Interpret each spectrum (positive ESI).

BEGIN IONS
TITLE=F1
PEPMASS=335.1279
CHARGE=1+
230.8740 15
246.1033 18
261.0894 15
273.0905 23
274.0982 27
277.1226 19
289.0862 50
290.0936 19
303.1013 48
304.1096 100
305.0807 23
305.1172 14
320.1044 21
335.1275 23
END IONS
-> The ion is C21H19O4+. Confidence 1.00.
Peak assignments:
  246.1033: C18H14O+•
  273.0905: C19H13O2+ loss of C2H6O2
  274.0982: C19H14O2+•
  277.1226: C19H17O2+ loss of C2H2O2
  289.0862: C19H13O3+ loss of C2H6O
  290.0936: C19H14O3+•
  303.1013: C20H15O3+ loss of CH4O
  304.1096: C20H16O3+•
  305.0807: C19H13O4+ loss of C2H6
  305.1172: C20H17O3+ loss of CH2O
  320.1044: C20H16O4+•
  335.1275: C21H19O4+ precursor

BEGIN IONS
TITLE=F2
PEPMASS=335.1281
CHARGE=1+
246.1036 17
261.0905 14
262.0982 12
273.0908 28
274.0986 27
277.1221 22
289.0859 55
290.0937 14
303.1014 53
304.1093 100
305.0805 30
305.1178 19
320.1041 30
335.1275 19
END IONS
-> The ion is C21H19O4+. Confidence 1.00.
Peak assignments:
  246.1036: C18H14O+•
  261.0905: C18H13O2+ loss of C3H6O2
  262.0982: C18H14O2+•
  273.0908: C19H13O2+ loss of C2H6O2
  274.0986: C19H14O2+•
  277.1221: C19H17O2+ loss of C2H2O2
  289.0859: C19H13O3+ loss of C2H6O
  290.0937: C19H14O3+•
  303.1014: C20H15O3+ loss of CH4O
  304.1093: C20H16O3+•
  305.0805: C19H13O4+ loss of C2H6
  320.1041: C20H16O4+•
  335.1275: C21H19O4+ precursor

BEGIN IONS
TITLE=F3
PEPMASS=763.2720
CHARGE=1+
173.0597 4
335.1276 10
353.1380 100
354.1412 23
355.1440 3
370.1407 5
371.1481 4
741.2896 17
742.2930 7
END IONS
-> The ion is C42H44NaO12+. Another ion of the same compound would help confirm this. Confidence 0.91.
Peak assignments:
  335.1276: C21H19O4+
  353.1380: C21H21O5+
  371.1481: C21H23O6+

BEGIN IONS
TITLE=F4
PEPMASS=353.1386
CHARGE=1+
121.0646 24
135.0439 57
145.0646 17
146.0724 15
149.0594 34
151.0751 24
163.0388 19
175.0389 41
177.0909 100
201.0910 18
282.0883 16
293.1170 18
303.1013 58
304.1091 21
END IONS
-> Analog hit: arctigenin | COc1cc(CC2C(=O)OCC2Cc2ccc(OC)c(OC)c2)ccc1O | [M+H-H2O]+ | delta -2.0157 | -H2. Ion formula C21H21O5+. Treat the relationship as a lead only.
Peak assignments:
  121.0646: C8H9O+
  135.0439: C8H7O2+
  145.0646: C10H9O+
  146.0724: C10H10O+•
  149.0594: C9H9O2+
  151.0751: C9H11O2+
  163.0388: C9H7O3+
  175.0389: C10H7O3+
  177.0909: C11H13O2+
  201.0910: C13H13O2+
  293.1170: C19H17O3+ loss of C2H4O2
  303.1013: C20H15O3+ loss of CH6O2
  304.1091: C20H16O3+•

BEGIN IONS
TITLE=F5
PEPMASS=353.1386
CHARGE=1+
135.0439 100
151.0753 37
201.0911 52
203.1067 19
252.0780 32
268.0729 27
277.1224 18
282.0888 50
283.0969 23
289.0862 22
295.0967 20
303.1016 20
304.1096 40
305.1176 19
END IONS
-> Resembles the [M+H-H2O]+ spectrum of eudesmin (COc1ccc(C2OCC3C(c4ccc(OC)c(OC)c4)OCC23)cc1OC, m/z 369.1697); the precursor differs by -CH4. That gives C21H21O5+. Treat the relationship as a lead only.
Peak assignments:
  135.0439: C8H7O2+
  151.0753: C9H11O2+
  201.0911: C13H13O2+
  203.1067: C13H15O2+
  252.0780: C16H12O3+•
  268.0729: C16H12O4+•
  277.1224: C19H17O2+ loss of C2H4O3
  282.0888: C17H14O4+•
  289.0862: C19H13O3+ loss of C2H8O2
  295.0967: C18H15O4+ loss of C3H6O
  303.1016: C20H15O3+ loss of CH6O2
  304.1096: C20H16O3+•

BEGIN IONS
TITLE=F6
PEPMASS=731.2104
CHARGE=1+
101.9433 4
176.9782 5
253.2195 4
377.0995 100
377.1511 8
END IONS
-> The ion is C40H36NaO12+. Confidence 0.91.
Peak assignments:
  377.0995: C20H18NaO6+
  377.1511: C25H22NaO2+

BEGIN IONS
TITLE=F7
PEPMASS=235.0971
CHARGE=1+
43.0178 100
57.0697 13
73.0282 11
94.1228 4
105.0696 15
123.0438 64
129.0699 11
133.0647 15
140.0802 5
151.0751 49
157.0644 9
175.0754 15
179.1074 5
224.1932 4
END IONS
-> The ion is C13H15O4+. Confidence 0.99.
Peak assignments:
  43.0178: C2H3O+
  57.0697: C4H9+
  73.0282: C3H5O2+
  105.0696: C8H9+
  123.0438: C7H7O2+
  129.0699: C10H9+
  133.0647: C9H9O+
  151.0751: C9H11O2+ loss of C4H4O2
  157.0644: C11H9O+ loss of C2H6O3
  175.0754: C11H11O2+ loss of C2H4O2

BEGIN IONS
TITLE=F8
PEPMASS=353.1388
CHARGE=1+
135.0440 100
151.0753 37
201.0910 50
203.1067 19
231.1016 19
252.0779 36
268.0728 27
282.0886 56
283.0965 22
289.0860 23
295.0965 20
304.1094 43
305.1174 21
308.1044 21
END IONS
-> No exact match. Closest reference: eudesmin, COc1ccc(C2OCC3C(c4ccc(OC)c(OC)c4)OCC23)cc1OC ([M+H-H2O]+ 369.1697), shifted by -16.0313 (-CH4). That gives C21H21O5+. The scaffold is a hypothesis. May be an in-source fragment of F3.
Peak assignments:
  135.0440: C8H7O2+
  151.0753: C9H11O2+
  201.0910: C13H13O2+
  203.1067: C13H15O2+
  231.1016: C14H15O3+
  252.0779: C16H12O3+•
  268.0728: C16H12O4+•
  282.0886: C17H14O4+•
  283.0965: C17H15O4+ loss of C4H6O
  289.0860: C19H13O3+ loss of C2H8O2
  295.0965: C18H15O4+ loss of C3H6O
  304.1094: C20H16O3+•
  305.1174: C20H17O3+ loss of CH4O2
  308.1044: C19H16O4+•

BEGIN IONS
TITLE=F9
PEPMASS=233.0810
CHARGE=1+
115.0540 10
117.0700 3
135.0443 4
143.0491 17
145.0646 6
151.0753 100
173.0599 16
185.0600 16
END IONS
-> The ion is C13H13O4+. Confidence 0.97.
Peak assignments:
  115.0540: C9H7+
  143.0491: C10H7O+ loss of C3H6O3
  145.0646: C10H9O+ loss of C3H4O3
  151.0753: C9H11O2+ loss of C4H2O2
  173.0599: C11H9O2+ loss of C2H4O2
  185.0600: C12H9O2+ loss of CH4O2

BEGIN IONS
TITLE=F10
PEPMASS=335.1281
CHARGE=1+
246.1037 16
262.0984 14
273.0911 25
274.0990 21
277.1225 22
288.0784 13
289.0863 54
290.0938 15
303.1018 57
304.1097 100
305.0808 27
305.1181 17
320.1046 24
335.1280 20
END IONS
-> The ion is C21H19O4+. Confidence 1.00.
Peak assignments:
  246.1037: C18H14O+•
  262.0984: C18H14O2+•
  273.0911: C19H13O2+ loss of C2H6O2
  274.0990: C19H14O2+•
  277.1225: C19H17O2+ loss of C2H2O2
  288.0784: C19H12O3+•
  289.0863: C19H13O3+ loss of C2H6O
  290.0938: C19H14O3+•
  303.1018: C20H15O3+ loss of CH4O
  304.1097: C20H16O3+•
  305.0808: C19H13O4+ loss of C2H6
  320.1046: C20H16O4+•
  335.1280: C21H19O4+ precursor

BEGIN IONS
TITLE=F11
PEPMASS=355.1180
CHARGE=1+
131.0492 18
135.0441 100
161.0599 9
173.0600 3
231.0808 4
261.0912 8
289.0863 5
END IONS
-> The ion is C20H19O6+. Confidence 1.00.
Peak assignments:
  131.0492: C9H7O+
  135.0441: C8H7O2+
  161.0599: C10H9O2+
  231.0808: C17H11O+
  261.0912: C18H13O2+ loss of C2H6O4

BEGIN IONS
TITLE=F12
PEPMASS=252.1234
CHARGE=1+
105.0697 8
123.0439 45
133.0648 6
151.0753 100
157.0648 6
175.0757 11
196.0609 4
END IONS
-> The ion is C13H18NO4+. Confidence 1.00.
Structure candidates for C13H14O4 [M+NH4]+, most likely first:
  4-Allyl-1,2-diacetoxybenzene, C=CCc1ccc(OC(C)=O)c(OC(C)=O)c1 35%
  (2-acetyloxy-3-prop-2-enylphenyl) acetate, C=CCc1cccc(OC(C)=O)c1OC(C)=O 5%
  something else 60%
Peak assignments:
  105.0697: C8H9+
  123.0439: C7H7O2+
  133.0648: C9H9O+
  151.0753: C9H11O2+
  157.0648: C11H9O+ loss of C2H9NO3
  175.0757: C11H11O2+ loss of C2H7NO2
  196.0609: C9H10NO4+ loss of C4H8

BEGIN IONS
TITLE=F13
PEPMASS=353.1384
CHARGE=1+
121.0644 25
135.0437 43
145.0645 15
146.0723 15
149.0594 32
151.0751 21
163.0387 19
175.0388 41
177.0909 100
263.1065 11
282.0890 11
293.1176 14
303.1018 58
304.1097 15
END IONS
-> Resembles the [M+H-H2O]+ spectrum of arctigenin (COc1cc(CC2C(=O)OCC2Cc2ccc(OC)c(OC)c2)ccc1O, m/z 355.1540); the precursor differs by -H2. Ion formula C21H21O5+.
Peak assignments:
  121.0644: C8H9O+
  135.0437: C8H7O2+
  145.0645: C10H9O+
  146.0723: C10H10O+•
  149.0594: C9H9O2+
  151.0751: C9H11O2+
  163.0387: C9H7O3+
  175.0388: C10H7O3+
  177.0909: C11H13O2+
  263.1065: C18H15O2+ loss of C3H6O3
  303.1018: C20H15O3+ loss of CH6O2
  304.1097: C20H16O3+•

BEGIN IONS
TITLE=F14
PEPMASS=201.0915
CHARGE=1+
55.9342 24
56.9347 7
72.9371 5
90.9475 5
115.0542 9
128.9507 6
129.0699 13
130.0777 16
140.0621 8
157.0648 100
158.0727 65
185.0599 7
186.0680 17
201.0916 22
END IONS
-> The ion is C13H13O2+. Confidence 1.00.
Peak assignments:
  115.0542: C9H7+ loss of C4H6O2
  129.0699: C10H9+ loss of C3H4O2
  130.0777: C10H10+•
  157.0648: C11H9O+ loss of C2H4O
  158.0727: C11H10O+•
  185.0599: C12H9O2+ loss of CH4
  186.0680: C12H10O2+•
  201.0916: C13H13O2+ precursor

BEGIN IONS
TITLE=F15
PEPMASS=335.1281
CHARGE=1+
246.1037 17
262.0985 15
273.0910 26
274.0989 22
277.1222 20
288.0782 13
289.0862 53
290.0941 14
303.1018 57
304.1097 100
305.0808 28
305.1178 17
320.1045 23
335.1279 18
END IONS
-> The ion is C21H19O4+. Confidence 1.00.
Peak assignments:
  246.1037: C18H14O+•
  262.0985: C18H14O2+•
  273.0910: C19H13O2+ loss of C2H6O2
  274.0989: C19H14O2+•
  277.1222: C19H17O2+ loss of C2H2O2
  288.0782: C19H12O3+•
  289.0862: C19H13O3+ loss of C2H6O
  303.1018: C20H15O3+ loss of CH4O
  304.1097: C20H16O3+•
  305.0808: C19H13O4+ loss of C2H6
  320.1045: C20H16O4+•
  335.1279: C21H19O4+ precursor

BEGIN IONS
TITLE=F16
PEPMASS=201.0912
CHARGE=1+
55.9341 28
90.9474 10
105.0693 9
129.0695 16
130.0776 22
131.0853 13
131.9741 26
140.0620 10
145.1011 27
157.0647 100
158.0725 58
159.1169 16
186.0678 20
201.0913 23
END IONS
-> The ion is C13H13O2+. Confidence 0.99.
Peak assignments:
  105.0693: C8H9+ loss of C5H4O2
  129.0695: C10H9+ loss of C3H4O2
  130.0776: C10H10+•
  131.0853: C10H11+ loss of C3H2O2
  145.1011: C11H13+ loss of C2O2
  157.0647: C11H9O+ loss of C2H4O
  158.0725: C11H10O+•
  186.0678: C12H10O2+•
  201.0913: C13H13O2+ precursor

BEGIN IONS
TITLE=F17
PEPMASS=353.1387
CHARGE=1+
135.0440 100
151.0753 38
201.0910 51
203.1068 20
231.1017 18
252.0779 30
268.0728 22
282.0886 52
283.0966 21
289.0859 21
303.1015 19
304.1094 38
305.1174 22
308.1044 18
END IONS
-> Level 3: related to the [M+H-H2O]+ ion of eudesmin, COc1ccc(C2OCC3C(c4ccc(OC)c(OC)c4)OCC23)cc1OC, with -CH4 (-16.0313 Da). Ion formula C21H21O5+. The formula is firmer than the structure.
Peak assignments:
  135.0440: C8H7O2+
  151.0753: C9H11O2+
  201.0910: C13H13O2+
  203.1068: C13H15O2+
  231.1017: C14H15O3+
  252.0779: C16H12O3+•
  268.0728: C16H12O4+•
  282.0886: C17H14O4+•
  283.0966: C17H15O4+ loss of C4H6O
  289.0859: C19H13O3+ loss of C2H8O2
  303.1015: C20H15O3+ loss of CH6O2
  304.1094: C20H16O3+•
  305.1174: C20H17O3+ loss of CH4O2
  308.1044: C19H16O4+•

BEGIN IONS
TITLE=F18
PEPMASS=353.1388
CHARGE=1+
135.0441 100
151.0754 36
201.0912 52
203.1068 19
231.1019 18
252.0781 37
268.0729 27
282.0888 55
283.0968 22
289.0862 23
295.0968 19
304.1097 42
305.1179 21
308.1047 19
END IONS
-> Level 3: related to the [M+H-H2O]+ ion of eudesmin, COc1ccc(C2OCC3C(c4ccc(OC)c(OC)c4)OCC23)cc1OC, with -CH4 (-16.0313 Da). That gives C21H21O5+. The scaffold is a hypothesis.
Peak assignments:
  135.0441: C8H7O2+
  151.0754: C9H11O2+
  201.0912: C13H13O2+
  203.1068: C13H15O2+
  231.1019: C14H15O3+
  252.0781: C16H12O3+•
  268.0729: C16H12O4+•
  282.0888: C17H14O4+•
  283.0968: C17H15O4+ loss of C4H6O
  289.0862: C19H13O3+ loss of C2H8O2
  295.0968: C18H15O4+ loss of C3H6O
  304.1097: C20H16O3+•

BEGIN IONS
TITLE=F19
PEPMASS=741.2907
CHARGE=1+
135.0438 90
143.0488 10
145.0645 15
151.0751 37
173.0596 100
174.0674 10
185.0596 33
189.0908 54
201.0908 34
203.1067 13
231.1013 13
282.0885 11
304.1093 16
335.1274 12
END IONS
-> The ion is C42H45O12+. Likely class: Furanoid lignans. Confidence 0.98.
Structure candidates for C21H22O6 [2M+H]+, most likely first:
  Planinin, COc1ccc(C2OCC3C(c4ccc5c(c4)OCO5)OCC23)cc1OC 30%
  something else 70%
Peak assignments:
  135.0438: C8H7O2+
  143.0488: C10H7O+
  145.0645: C10H9O+
  151.0751: C9H11O2+
  173.0596: C11H9O2+
  174.0674: C11H10O2+•
  185.0596: C12H9O2+
  189.0908: C12H13O2+
  201.0908: C13H13O2+
  203.1067: C13H15O2+
  231.1013: C14H15O3+
  282.0885: C17H14O4+•
  304.1093: C20H16O3+•
  335.1274: C21H19O4+

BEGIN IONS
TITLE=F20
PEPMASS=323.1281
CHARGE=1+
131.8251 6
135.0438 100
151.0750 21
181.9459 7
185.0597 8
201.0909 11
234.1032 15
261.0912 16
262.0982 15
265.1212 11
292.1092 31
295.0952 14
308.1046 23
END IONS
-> The ion is C20H19O4+. Possibly formed in the source. Confidence 0.99.
Peak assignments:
  135.0438: C8H7O2+
  151.0750: C9H11O2+
  185.0597: C12H9O2+
  201.0909: C13H13O2+
  234.1032: C17H14O+•
  261.0912: C18H13O2+ loss of C2H6O2
  262.0982: C18H14O2+•
  265.1212: C18H17O2+ loss of C2H2O2
  292.1092: C19H16O3+•
  295.0952: C18H15O4+ loss of C2H4
  308.1046: C19H16O4+•

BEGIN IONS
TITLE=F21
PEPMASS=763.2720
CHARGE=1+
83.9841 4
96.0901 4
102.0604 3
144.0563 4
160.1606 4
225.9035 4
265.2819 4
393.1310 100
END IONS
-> The ion is C42H44NaO12+. Another ion of the same compound would help confirm this. Confidence 0.94.
Peak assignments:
  393.1310: C21H22NaO6+

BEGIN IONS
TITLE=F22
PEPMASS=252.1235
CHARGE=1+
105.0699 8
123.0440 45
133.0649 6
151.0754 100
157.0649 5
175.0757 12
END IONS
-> The ion is C13H18NO4+. Likely class: Phenol esters. Confidence 1.00.
Structure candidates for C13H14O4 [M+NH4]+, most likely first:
  4-Allyl-1,2-diacetoxybenzene, C=CCc1ccc(OC(C)=O)c(OC(C)=O)c1 35%
  (2-acetyloxy-3-prop-2-enylphenyl) acetate, C=CCc1cccc(OC(C)=O)c1OC(C)=O 5%
  something else 60%
Peak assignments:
  105.0699: C8H9+
  123.0440: C7H7O2+
  133.0649: C9H9O+
  151.0754: C9H11O2+
  157.0649: C11H9O+ loss of C2H9NO3
  175.0757: C11H11O2+ loss of C2H7NO2

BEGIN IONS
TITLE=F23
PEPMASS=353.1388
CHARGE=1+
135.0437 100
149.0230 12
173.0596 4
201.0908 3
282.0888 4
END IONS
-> The ion is C21H21O5+. Confidence 1.00.
Peak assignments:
  135.0437: C8H7O2+
  149.0230: C8H5O3+
  173.0596: C11H9O2+

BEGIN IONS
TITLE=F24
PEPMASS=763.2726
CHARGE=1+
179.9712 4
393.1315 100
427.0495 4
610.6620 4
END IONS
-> The ion is C42H44NaO12+. Another ion of the same compound would help confirm this. Confidence 0.96.
Peak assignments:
  393.1315: C23H21O6+

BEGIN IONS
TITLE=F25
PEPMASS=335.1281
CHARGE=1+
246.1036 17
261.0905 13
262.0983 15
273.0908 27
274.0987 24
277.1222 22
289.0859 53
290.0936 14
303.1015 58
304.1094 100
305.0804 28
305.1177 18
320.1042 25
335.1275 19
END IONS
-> The ion is C21H19O4+. Confidence 1.00.
Peak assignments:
  246.1036: C18H14O+•
  261.0905: C18H13O2+ loss of C3H6O2
  262.0983: C18H14O2+•
  273.0908: C19H13O2+ loss of C2H6O2
  274.0987: C19H14O2+•
  277.1222: C19H17O2+ loss of C2H2O2
  289.0859: C19H13O3+ loss of C2H6O
  290.0936: C19H14O3+•
  303.1015: C20H15O3+ loss of CH4O
  304.1094: C20H16O3+•
  305.0804: C19H13O4+ loss of C2H6
  320.1042: C20H16O4+•
  335.1275: C21H19O4+ precursor

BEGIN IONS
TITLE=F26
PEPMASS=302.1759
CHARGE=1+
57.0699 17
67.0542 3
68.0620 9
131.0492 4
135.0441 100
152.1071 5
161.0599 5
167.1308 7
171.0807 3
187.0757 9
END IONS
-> Level 3: related to the [M+H]+ ion of 4,5-Dihydropiperlonguminine, CC(C)CNC(=O)C=CCCc1ccc2c(c1)OCO2, with +C2H2 (+26.0157 Da). That gives C18H23NO3 ([M+H]+). Reads as C2H2 more (two carbons and a double bond). Treat the relationship as a lead only.
Peak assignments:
  57.0699: C4H9+
  131.0492: C9H7O+
  135.0441: C8H7O2+
  152.1071: C9H14NO+
  161.0599: C10H9O2+
  171.0807: C12H11O+
  187.0757: C12H11O2+

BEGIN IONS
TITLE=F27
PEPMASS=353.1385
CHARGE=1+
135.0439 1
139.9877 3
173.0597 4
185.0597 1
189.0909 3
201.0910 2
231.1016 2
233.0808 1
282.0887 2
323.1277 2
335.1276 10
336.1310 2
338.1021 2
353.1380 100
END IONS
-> The ion is C21H21O5+. Confidence 0.91.
Peak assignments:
  135.0439: C8H7O2+
  173.0597: C11H9O2+
  185.0597: C12H9O2+
  189.0909: C12H13O2+
  201.0910: C13H13O2+
  231.1016: C14H15O3+
  233.0808: C13H13O4+
  282.0887: C17H14O4+•
  323.1277: C20H19O4+ loss of CH2O
  335.1276: C21H19O4+ loss of H2O
  353.1380: C21H21O5+ precursor

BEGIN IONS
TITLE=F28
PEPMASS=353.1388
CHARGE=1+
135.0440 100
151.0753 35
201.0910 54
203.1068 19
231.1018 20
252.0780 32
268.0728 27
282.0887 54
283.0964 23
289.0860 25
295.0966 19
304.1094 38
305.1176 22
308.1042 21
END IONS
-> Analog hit: eudesmin | COc1ccc(C2OCC3C(c4ccc(OC)c(OC)c4)OCC23)cc1OC | [M+H-H2O]+ | delta -16.0313 | -CH4. Ion formula C21H21O5+. Treat the relationship as a lead only.
Peak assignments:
  135.0440: C8H7O2+
  151.0753: C9H11O2+
  201.0910: C13H13O2+
  203.1068: C13H15O2+
  231.1018: C14H15O3+
  252.0780: C16H12O3+•
  268.0728: C16H12O4+•
  282.0887: C17H14O4+•
  283.0964: C17H15O4+ loss of C4H6O
  289.0860: C19H13O3+ loss of C2H8O2
  295.0966: C18H15O4+ loss of C3H6O
  304.1094: C20H16O3+•
  308.1042: C19H16O4+•

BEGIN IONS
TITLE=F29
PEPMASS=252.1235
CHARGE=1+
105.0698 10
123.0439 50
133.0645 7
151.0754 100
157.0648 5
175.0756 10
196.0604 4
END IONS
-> The ion is C13H18NO4+. Confidence 1.00.
Peak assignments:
  105.0698: C8H9+
  123.0439: C7H7O2+
  133.0645: C9H9O+
  151.0754: C9H11O2+
  157.0648: C11H9O+ loss of C2H9NO3
  175.0756: C11H11O2+ loss of C2H7NO2

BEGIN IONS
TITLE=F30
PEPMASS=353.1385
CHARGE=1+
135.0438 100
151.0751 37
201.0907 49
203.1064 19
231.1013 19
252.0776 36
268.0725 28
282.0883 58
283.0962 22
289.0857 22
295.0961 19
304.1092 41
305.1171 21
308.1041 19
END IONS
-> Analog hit: eudesmin | COc1ccc(C2OCC3C(c4ccc(OC)c(OC)c4)OCC23)cc1OC | [M+H-H2O]+ | delta -16.0313 | -CH4. That gives C21H21O5+. The link is tentative.
Peak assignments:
  135.0438: C8H7O2+
  151.0751: C9H11O2+
  201.0907: C13H13O2+
  203.1064: C13H15O2+
  231.1013: C14H15O3+
  252.0776: C16H12O3+•
  268.0725: C16H12O4+•
  282.0883: C17H14O4+•
  283.0962: C17H15O4+ loss of C4H6O
  289.0857: C19H13O3+ loss of C2H8O2
  295.0961: C18H15O4+ loss of C3H6O
  304.1092: C20H16O3+•
  305.1171: C20H17O3+ loss of CH4O2
  308.1041: C19H16O4+•
